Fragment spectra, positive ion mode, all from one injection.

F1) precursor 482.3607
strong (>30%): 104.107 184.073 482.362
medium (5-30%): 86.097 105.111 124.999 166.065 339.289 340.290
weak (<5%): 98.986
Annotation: C24H52NO6P, seen as [M+H]+: LPC O-16:0. Compound class: ether lysophosphatidylcholine. Observed at 399 s.
Annotated peaks: 86.097 C5H12N+; 98.986 H4O4P+; 104.107 C5H14NO+; 124.999 C2H6O4P+; 184.073 C5H15NO4P+; 482.362 C24H53NO6P+ (precursor)

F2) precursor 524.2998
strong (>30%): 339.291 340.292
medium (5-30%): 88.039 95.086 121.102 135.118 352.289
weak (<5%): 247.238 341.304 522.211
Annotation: Ion formula C24H47NO9P+; adduct and structure open. Likely class: Glycerophospholipids. Confidence 1.00. Observed at 386 s.
Annotated peaks: 88.039 C3H6NO2+; 95.086 C7H11+; 121.102 C9H13+; 135.118 C10H15+; 339.291 C21H39O3+; 341.304 C21H41O3+

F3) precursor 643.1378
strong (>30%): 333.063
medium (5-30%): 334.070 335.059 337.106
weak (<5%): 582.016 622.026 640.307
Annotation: Ion formula C24H28N8NaO8S2+; adduct and structure open. Confidence 0.98. Observed at 235 s.

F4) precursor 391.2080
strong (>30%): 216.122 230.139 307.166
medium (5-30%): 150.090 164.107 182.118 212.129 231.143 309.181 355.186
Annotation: Ion C17H31N2O8+, likely [M+H]+ of C17H30N2O8; structure open. Confidence 0.90. Observed at 83 s.
Annotated peaks: 150.090 C9H12NO+; 164.107 C10H14NO+; 182.118 C10H16NO2+; 212.129 C11H18NO3+; 216.122 C10H18NO4+; 230.139 C11H20NO4+; 307.166 C16H23N2O4+; 309.181 C16H25N2O4+; 355.186 C17H27N2O6+
Ranked candidates for C17H30N2O8 [M+H]+: CC(C)CC(NCC(=O)C(O)C(O)C(O)CO)C(=O)N1CCCC1C(=O)O (in silico), p=0.17; CCC(C)C(NCC(=O)C(O)C(O)C(O)CO)C(=O)N1CCCC1C(=O)O (in silico), p=0.03; none of these, p=0.80

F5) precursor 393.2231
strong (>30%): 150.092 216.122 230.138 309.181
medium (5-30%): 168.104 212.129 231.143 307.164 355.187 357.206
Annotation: Ion C17H33N2O8+, likely [M+H]+ of C17H32N2O8; structure open. Likely class: Carboxylic acids and derivatives. Confidence 0.93. Observed at 86 s.
Annotated peaks: 150.092 C9H12NO+; 168.104 C9H14NO2+; 212.129 C11H18NO3+; 216.122 C10H18NO4+; 230.138 C11H20NO4+; 307.164 C16H23N2O4+; 309.181 C16H25N2O4+; 357.206 C17H29N2O6+

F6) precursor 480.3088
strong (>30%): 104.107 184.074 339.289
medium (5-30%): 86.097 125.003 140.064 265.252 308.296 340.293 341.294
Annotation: Ion formula C23H47NO7P+; adduct and structure open. Likely class: Glycerophospholipids. Confidence 1.00. Observed at 399 s.
Annotated peaks: 86.097 C5H12N+; 104.107 C5H14NO+; 265.252 C18H33O+; 308.296 C20H38NO+; 339.289 C21H39O3+

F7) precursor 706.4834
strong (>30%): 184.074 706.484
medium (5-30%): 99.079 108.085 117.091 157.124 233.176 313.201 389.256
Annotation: [M+H]+ of PC O-32:7, C40H68NO7P (rule-based lipid annotation). Observed at 573 s.
Annotated peaks: 117.091 C6H13O2+; 157.124 C9H17O2+; 233.176 C12H25O4+; 706.484 C40H69NO7P+ (precursor)

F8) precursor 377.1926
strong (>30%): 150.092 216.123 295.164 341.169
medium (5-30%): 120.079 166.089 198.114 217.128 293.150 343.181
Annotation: Ion C16H29N2O8+, likely [M+H]+ of C16H28N2O8; structure open. Likely class: Carboxylic acids and derivatives. Confidence 0.93. Observed at 30 s.
Annotated peaks: 120.079 C8H10N+; 150.092 C9H12NO+; 198.114 C10H16NO3+; 216.123 C10H18NO4+; 293.150 C15H21N2O4+; 295.164 C15H23N2O4+; 341.169 C16H25N2O6+

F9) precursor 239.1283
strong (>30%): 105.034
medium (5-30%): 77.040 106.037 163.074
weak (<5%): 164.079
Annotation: Ion C13H19O4+, likely [M+H]+ of C13H18O4; structure open. Likely class: Benzene and substituted derivatives. Confidence 1.00. Observed at 276 s.
Annotated peaks: 77.040 C6H5+; 105.034 C7H5O+; 163.074 C10H11O2+
Ranked candidates for C13H18O4 [M+H]+: 1-(2-hydroxypropoxy)propan-2-yl benzoate, CC(O)COCC(C)OC(=O)c1ccccc1, p=0.12; 3-(3-hydroxypropoxy)propyl benzoate, O=C(OCCCOCCCO)c1ccccc1, p=0.09; 2-(2-hydroxypropoxy)propyl benzoate, CC(O)COC(C)COC(=O)c1ccccc1, p=0.08; 1-(1-hydroxypropan-2-yloxy)propan-2-yl benzoate, CC(CO)OCC(C)OC(=O)c1ccccc1, p=0.05; 2-(1-hydroxypropan-2-yloxy)propyl benzoate, CC(CO)OC(C)COC(=O)c1ccccc1, p=0.04; none of these, p=0.62

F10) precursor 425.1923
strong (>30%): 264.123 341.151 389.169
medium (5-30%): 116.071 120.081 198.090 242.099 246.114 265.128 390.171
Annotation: Ion C20H29N2O8+, likely [M+H]+ of C20H28N2O8; structure open. Likely class: Carboxylic acids and derivatives. Confidence 0.98. Observed at 163 s.
Annotated peaks: 116.071 C5H10NO2+; 120.081 C8H10N+; 198.090 C13H12NO+; 246.114 C14H16NO3+; 264.123 C14H18NO4+; 341.151 C19H21N2O4+; 389.169 C20H25N2O6+
Ranked candidates for C20H28N2O8 [M+H]+: O=C(CNC(Cc1ccccc1)C(=O)N1CCCC1C(=O)O)C(O)C(O)C(O)CO (in silico), p=0.19; O=C(O)C1CCCN1C(=O)C(Cc1ccccc1)NCC1(O)OC(CO)C(O)C1O (in silico), p=0.04; none of these, p=0.77

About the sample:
Source: Homo sapiens
Acquired on: maXis
Study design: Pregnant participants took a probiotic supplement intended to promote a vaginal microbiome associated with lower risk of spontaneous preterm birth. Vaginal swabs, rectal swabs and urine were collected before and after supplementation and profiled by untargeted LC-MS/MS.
Treatment: after probiotic supplement
Clinical group: pregnant
Material: vaginal swab
Method: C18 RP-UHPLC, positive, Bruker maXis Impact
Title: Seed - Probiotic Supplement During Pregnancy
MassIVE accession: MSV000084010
